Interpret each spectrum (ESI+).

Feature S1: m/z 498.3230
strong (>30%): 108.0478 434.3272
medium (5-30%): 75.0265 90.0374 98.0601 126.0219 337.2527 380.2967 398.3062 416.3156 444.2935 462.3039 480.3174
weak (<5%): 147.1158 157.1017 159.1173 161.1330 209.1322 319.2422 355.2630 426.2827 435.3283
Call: C27H48NO5S+; most likely C27H47NO5S as [M+H]+. No structure assigned. Likely class: Steroids and steroid derivatives. Retention 3.9 min.
Structure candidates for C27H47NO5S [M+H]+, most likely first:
- CC(CCC(=O)NCCS(C)=O)C1CCC2C3C(O)CC4CC(O)CCC4(C)C3CC(O)C12C 0.19
- CC(CCC(=O)NCCS(C)=O)C1CCC2C3C(O)C(O)C4CC(O)CCC4(C)C3CCC12C (in silico) 0.11
- other 0.70
Peaks:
- m/z 75.0265 C3H7S+
- m/z 90.0374 C3H8NS+
- m/z 98.0601 C5H8NO+
- m/z 108.0478 C3H10NOS+
- m/z 126.0219 C2H8NO3S+
- m/z 337.2527 C24H33O+
- m/z 380.2967 C26H38NO+
- m/z 398.3062 C26H40NO2+
- m/z 416.3156 C26H42NO3+
- m/z 434.3272 C26H44NO4+
- m/z 444.2935 C27H42NO2S+
- m/z 462.3039 C27H44NO3S+

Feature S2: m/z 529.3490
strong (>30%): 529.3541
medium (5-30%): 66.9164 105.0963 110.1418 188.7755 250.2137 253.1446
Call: No annotation. Retention 3.9 min.

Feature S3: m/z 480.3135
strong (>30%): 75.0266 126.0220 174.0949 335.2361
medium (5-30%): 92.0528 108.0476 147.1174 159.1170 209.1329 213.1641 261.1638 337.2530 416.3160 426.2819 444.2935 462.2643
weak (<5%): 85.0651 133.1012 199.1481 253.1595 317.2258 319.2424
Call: The ion is C27H46NO4S+. Likely class: Steroids and steroid derivatives. Retention 3.8 min.
Structure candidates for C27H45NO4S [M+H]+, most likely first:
- CSCCNC(=O)CCC(C)C1CCC2C3C(=O)CC4CC(O)CCC4(C)C3CC(O)C12C 0.33
- CSCCNC(=O)CCC(C)C1CCC2C3C(=O)C(O)C4CC(O)CCC4(C)C3CCC12C (in silico) 0.11
- other 0.56
Peaks:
- m/z 75.0266 C3H7S+
- m/z 92.0528 C3H10NS+
- m/z 108.0476 C3H10NOS+
- m/z 126.0220 C2H8NO3S+
- m/z 147.1174 C11H15+
- m/z 159.1170 C12H15+
- m/z 174.0949 C8H16NOS+
- m/z 209.1329 C16H17+
- m/z 213.1641 C16H21+
- m/z 261.1638 C20H21+
- m/z 335.2361 C24H31O+
- m/z 337.2530 C24H33O+
- m/z 416.3160 C26H42NO3+
- m/z 426.2819 C27H40NOS+
- m/z 444.2935 C27H42NO2S+

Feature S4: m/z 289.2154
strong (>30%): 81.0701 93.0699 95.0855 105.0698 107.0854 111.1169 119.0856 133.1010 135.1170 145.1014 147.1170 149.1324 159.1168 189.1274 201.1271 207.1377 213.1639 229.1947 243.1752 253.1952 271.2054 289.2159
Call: The ion is C19H29O2+. Retention 3.8 min.
Peaks:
- m/z 81.0701 C6H9+
- m/z 93.0699 C7H9+
- m/z 95.0855 C7H11+
- m/z 105.0698 C8H9+
- m/z 107.0854 C8H11+
- m/z 111.1169 C8H15+
- m/z 119.0856 C9H11+
- m/z 133.1010 C10H13+
- m/z 135.1170 C10H15+
- m/z 145.1014 C11H13+
- m/z 147.1170 C11H15+
- m/z 149.1324 C11H17+
- m/z 159.1168 C12H15+
- m/z 189.1274 C13H17O+
- m/z 201.1271 C14H17O+
- m/z 207.1377 C13H19O2+
- m/z 213.1639 C16H21+
- m/z 229.1947 C17H25+
- m/z 243.1752 C17H23O+
- m/z 253.1952 C19H25+
- m/z 271.2054 C19H27O+
- m/z 289.2159 precursor

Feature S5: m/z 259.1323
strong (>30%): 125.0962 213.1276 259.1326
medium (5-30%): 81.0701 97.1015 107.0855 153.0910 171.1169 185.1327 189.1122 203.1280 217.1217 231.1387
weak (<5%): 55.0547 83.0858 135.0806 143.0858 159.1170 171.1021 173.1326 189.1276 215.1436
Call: The ion is C16H19O3+. Retention 3.8 min.
Peaks:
- m/z 55.0547 C4H7+
- m/z 81.0701 C6H9+
- m/z 83.0858 C6H11+
- m/z 97.1015 C7H13+
- m/z 107.0855 C8H11+
- m/z 125.0962 C8H13O+
- m/z 135.0806 C9H11O+
- m/z 143.0858 C11H11+
- m/z 153.0910 C9H13O2+
- m/z 159.1170 C12H15+
- m/z 171.1021 C9H15O3+
- m/z 171.1169 C13H15+
- m/z 173.1326 C13H17+
- m/z 185.1327 C14H17+
- m/z 189.1276 C13H17O+
- m/z 213.1276 C15H17O+
- m/z 215.1436 C15H19O+
- m/z 217.1217 C14H17O2+
- m/z 231.1387 C15H19O2+
- m/z 259.1326 precursor

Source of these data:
Sample origin: Rattus norvegicus
Mass spectrometer: Q Exactive
Preparation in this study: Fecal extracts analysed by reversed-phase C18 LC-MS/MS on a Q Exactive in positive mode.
Material: feces
Treatment: prebiotic diet
Data set: ONR Primary - Rat - fecal
